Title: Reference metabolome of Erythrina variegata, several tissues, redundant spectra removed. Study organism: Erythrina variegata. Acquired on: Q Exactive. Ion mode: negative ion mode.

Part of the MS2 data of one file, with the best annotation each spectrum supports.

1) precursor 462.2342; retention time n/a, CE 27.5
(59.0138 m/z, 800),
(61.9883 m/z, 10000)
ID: The ion is best explained as C21H36NO10-.
Peak formulas, by exact mass: m/z 59.0138 C2H3O2-

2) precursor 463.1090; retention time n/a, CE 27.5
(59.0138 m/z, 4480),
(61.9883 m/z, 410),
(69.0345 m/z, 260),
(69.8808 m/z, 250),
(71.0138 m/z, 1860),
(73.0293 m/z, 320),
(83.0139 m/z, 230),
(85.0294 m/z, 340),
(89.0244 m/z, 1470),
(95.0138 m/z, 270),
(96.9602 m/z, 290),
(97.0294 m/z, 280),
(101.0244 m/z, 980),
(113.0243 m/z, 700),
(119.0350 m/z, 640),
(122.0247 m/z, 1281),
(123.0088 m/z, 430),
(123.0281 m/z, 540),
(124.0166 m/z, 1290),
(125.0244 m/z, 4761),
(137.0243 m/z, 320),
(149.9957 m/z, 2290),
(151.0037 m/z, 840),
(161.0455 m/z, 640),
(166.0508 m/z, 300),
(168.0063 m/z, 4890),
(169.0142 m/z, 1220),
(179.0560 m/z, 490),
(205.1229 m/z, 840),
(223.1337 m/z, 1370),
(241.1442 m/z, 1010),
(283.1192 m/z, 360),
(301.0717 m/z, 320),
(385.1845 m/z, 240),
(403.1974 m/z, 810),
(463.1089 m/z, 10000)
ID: Ion C18H23O14-, likely [M-H]- of C18H24O14; structure open. Estimated probability 0.83.
Peak formulas, by exact mass: m/z 59.0138 C2H3O2-; m/z 69.0345 C4H5O-; m/z 71.0138 C3H3O2-; m/z 73.0293 C3H5O2-; m/z 83.0139 C4H3O2-; m/z 85.0294 C4H5O2-; m/z 89.0244 C3H5O3-; m/z 95.0138 C5H3O2-; m/z 97.0294 C5H5O2-; m/z 101.0244 C4H5O3-; m/z 113.0243 C5H5O3-; m/z 119.0350 C4H7O4-; m/z 124.0166 C6H4O3-•; m/z 125.0244 C6H5O3-; m/z 137.0243 C7H5O3-; m/z 161.0455 C6H9O5-; m/z 168.0063 C7H4O5-•; m/z 169.0142 C7H5O5-; m/z 179.0560 C6H11O6-; m/z 205.1229 C13H17O2-; m/z 223.1337 C13H19O3-; m/z 283.1192 C14H19O6-; m/z 301.0717 C16H13O6-; m/z 463.1089 C18H23O14- (precursor)
Possible structures for C18H24O14 [M-H]- (probability): O=C(O)c1cc(O)c(O)c(OC2OC(COC3OCC(O)(CO)C3O)C(O)C(O)C2O)c1: 0.14; O=C(O)c1cc(O)c(OC2OCC(O)C(O)C2O)c(OC2OC(CO)C(O)C(O)C2O)c1: 0.05; not listed: 0.81

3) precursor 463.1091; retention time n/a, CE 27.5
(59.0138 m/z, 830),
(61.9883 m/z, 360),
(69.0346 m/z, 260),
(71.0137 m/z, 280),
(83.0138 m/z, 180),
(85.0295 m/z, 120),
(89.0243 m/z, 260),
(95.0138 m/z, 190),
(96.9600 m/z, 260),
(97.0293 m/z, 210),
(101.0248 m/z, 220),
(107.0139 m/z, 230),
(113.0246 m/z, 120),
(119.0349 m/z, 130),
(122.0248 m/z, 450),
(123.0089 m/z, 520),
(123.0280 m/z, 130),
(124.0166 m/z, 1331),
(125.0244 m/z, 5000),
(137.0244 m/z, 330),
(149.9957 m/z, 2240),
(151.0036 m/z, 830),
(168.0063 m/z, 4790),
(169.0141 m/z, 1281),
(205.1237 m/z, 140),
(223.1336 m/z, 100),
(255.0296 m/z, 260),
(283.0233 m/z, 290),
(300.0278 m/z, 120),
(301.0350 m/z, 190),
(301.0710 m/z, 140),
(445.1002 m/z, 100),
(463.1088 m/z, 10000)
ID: Ion C18H23O14-, likely [M-H]- of C18H24O14; structure open. Likely class: Benzene and substituted derivatives. Estimated probability 0.96.
Peak formulas, by exact mass: m/z 59.0138 C2H3O2-; m/z 69.0346 C4H5O-; m/z 71.0137 C3H3O2-; m/z 89.0243 C3H5O3-; m/z 97.0293 C5H5O2-; m/z 101.0248 C4H5O3-; m/z 124.0166 C6H4O3-•; m/z 125.0244 C6H5O3-; m/z 137.0244 C7H5O3-; m/z 168.0063 C7H4O5-•; m/z 169.0141 C7H5O5-; m/z 463.1088 C18H23O14- (precursor)

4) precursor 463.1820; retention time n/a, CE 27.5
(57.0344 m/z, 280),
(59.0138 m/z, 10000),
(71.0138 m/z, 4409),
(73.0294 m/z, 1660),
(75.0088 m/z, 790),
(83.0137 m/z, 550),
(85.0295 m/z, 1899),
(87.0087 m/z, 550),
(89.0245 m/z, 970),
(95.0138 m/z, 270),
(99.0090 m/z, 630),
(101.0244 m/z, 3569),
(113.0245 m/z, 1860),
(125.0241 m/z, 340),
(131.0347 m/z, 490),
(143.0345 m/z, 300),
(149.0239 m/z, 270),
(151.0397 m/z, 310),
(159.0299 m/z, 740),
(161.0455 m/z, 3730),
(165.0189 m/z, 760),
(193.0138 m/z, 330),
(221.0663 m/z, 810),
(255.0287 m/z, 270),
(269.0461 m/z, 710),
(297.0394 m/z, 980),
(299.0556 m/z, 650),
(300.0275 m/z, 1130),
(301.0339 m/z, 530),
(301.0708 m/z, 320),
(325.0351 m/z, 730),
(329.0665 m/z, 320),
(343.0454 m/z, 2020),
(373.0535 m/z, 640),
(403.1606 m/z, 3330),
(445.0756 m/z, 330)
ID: The ion is C20H31O12-. Estimated probability 0.98.
Peak formulas, by exact mass: m/z 59.0138 C2H3O2-; m/z 71.0138 C3H3O2-; m/z 73.0294 C3H5O2-; m/z 75.0088 C2H3O3-; m/z 83.0137 C4H3O2-; m/z 85.0295 C4H5O2-; m/z 87.0087 C3H3O3-; m/z 89.0245 C3H5O3-; m/z 99.0090 C4H3O3-; m/z 101.0244 C4H5O3-; m/z 113.0245 C5H5O3-; m/z 131.0347 C5H7O4-; m/z 159.0299 C6H7O5-; m/z 161.0455 C6H9O5-; m/z 165.0189 C8H5O4-; m/z 221.0663 C8H13O7-; m/z 403.1606 C18H27O10- loss of C2H4O2

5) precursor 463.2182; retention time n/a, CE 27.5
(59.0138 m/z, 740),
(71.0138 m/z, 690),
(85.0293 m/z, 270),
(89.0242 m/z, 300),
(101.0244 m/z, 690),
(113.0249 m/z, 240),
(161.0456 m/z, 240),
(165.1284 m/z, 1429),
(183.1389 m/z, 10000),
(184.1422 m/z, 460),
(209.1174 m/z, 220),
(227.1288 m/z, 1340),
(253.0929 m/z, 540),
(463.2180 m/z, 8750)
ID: The ion is C21H35O11-. Estimated probability 0.98.
Peak formulas, by exact mass: m/z 59.0138 C2H3O2-; m/z 71.0138 C3H3O2-; m/z 101.0244 C4H5O3-; m/z 165.1284 C11H17O-; m/z 183.1389 C11H19O2-; m/z 227.1288 C12H19O4-; m/z 253.0929 C9H17O8-; m/z 463.2180 C21H35O11- (precursor)
